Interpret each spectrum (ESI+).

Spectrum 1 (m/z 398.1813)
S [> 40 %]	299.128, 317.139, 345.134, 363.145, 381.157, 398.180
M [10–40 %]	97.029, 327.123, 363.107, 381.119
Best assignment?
Ion C19H28NO8+, likely [M+NH4]+ of C19H24O8; structure open. tR 3.3 min.
Peak assignments: 97.029 C5H5O2+ | 299.128 C18H19O4+ (loss of CH9NO4) | 317.139 C18H21O5+ (loss of CH7NO3) | 327.123 C19H19O5+ (loss of H9NO3) | 345.134 C19H21O6+ (loss of 2 H2O + NH3) | 363.145 C19H23O7+ (loss of H2O + NH3) | 398.180 C19H28NO8+ precursor

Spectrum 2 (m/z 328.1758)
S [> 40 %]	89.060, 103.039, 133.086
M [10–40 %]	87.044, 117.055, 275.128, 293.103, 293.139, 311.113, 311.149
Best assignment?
Ion C16H26NO6+, likely [M+NH4]+ of C16H22O6; structure open. tR 3.4 min.
Peak assignments: 87.044 C4H7O2+ | 89.060 C4H9O2+ | 103.039 C4H7O3+ | 117.055 C5H9O3+ | 275.128 C16H19O4+ (loss of 2 H2O + NH3) | 293.139 C16H21O5+ (loss of H2O + NH3) | 311.149 C16H23O6+ (loss of NH3)

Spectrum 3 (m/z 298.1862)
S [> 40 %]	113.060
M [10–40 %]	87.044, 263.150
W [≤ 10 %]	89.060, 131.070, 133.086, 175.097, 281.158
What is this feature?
Ion C12H28NO7+, likely [M+NH4]+ of C12H24O7; structure open. tR 3.4 min.
Peak assignments: 87.044 C4H7O2+ | 89.060 C4H9O2+ | 113.060 C6H9O2+ (loss of C6H19NO5) | 131.070 C6H11O3+ (loss of C6H17NO4) | 263.150 C12H23O6+ (loss of H2O + NH3)
Possible structures for C12H24O7 [M+NH4]+ (probability): O=C(CCOCCOCCOCCO)OCCCO (in silico): 0.13 | not listed: 0.87

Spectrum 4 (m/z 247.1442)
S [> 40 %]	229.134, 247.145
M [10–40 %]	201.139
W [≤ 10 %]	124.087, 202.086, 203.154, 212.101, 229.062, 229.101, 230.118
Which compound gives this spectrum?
Composition C14H19N2O2+; not identified further. tR 3.4 min.
Peak assignments: 201.139 C13H17N2+ (loss of CH2O2) | 202.086 C12H12NO2+ (loss of C2H7N) | 203.154 C13H19N2+ (loss of CO2) | 229.134 C14H17N2O+ (loss of H2O) | 230.118 C14H16NO2+ (loss of NH3) | 247.145 C14H19N2O2+ precursor

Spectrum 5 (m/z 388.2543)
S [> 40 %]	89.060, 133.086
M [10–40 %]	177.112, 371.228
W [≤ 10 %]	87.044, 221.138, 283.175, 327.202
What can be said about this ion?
C16H34O9, seen as [M+NH4]+; assigned to Octaethylene glycol, OCCOCCOCCOCCOCCOCCOCCOCCO. Class: Organooxygen compounds. tR 3.4 min.
Peak assignments: 87.044 C4H7O2+ | 89.060 C4H9O2+ (*CCOCCO) | 177.112 C8H17O4+ (*CCOCCOCCOCCO) | 371.228 C16H35O9+ (loss of NH3)
Possible structures for C16H34O9 [M+NH4]+ (probability): Octaethylene glycol, OCCOCCOCCOCCOCCOCCOCCOCCO: 0.91 | not listed: 0.09

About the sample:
Source given for the study: Ocean Environmental Samples
Acquired on: Q Exactive
Study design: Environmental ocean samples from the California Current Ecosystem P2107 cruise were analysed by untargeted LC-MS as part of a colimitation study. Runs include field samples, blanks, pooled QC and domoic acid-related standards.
Method: Q Exactive
Project: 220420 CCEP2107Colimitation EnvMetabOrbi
